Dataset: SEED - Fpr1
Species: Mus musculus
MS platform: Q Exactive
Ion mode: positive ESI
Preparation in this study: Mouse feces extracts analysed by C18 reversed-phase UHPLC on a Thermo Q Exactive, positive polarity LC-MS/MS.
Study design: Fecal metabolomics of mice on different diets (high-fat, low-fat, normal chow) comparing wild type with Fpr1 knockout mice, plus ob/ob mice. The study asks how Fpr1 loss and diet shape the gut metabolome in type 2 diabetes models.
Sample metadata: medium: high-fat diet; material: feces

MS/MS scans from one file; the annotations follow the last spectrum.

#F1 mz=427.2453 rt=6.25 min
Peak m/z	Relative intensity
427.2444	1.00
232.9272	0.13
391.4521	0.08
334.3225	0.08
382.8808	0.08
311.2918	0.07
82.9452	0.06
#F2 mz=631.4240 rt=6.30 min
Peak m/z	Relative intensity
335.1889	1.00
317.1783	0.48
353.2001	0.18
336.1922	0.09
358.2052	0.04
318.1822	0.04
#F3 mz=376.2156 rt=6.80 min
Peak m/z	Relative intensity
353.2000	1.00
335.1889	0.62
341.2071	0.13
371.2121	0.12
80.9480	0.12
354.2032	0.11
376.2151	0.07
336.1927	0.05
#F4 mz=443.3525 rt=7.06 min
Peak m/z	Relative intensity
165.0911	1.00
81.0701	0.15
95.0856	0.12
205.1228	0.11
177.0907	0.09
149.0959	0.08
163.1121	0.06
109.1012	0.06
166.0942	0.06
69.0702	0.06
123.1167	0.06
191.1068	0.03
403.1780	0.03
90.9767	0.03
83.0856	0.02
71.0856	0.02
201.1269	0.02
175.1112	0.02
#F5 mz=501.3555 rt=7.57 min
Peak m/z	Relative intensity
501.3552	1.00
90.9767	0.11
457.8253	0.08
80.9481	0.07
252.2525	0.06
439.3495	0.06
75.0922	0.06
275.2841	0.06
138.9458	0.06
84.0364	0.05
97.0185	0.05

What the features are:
F1 (427.2453): Unassigned.
F2 (631.4240): Not annotated.
F3 (376.2156): No confident match or formula.
F4 (443.3525): Fragment formulas: 205.1228 C13H17O2+, 177.0907 C11H13O2+, 165.0911 C10H13O2+, 149.0959 C10H13O+, 95.0856 C7H11+, 81.0701 C6H9+. The ion is C29H47O3+. Class: Prenol lipids. Estimated probability 1.00.
Ranked candidates: 13'-carboxy-alpha-tocopherol, Cc1c(C)c2c(c(C)c1O)CCC(C)(CCCC(C)CCCC(C)CCCC(C)C(=O)O)O2 as [M+H-H2O]+: 9% | CC(C=O)=CCCC(C)CCCC(C)CCCC1(C)CCc2c(C)c(O)c(C)c(C)c2O1 as [M+H]+ (in silico): 3% | something else: 88%
F5 (501.3555): Unassigned.
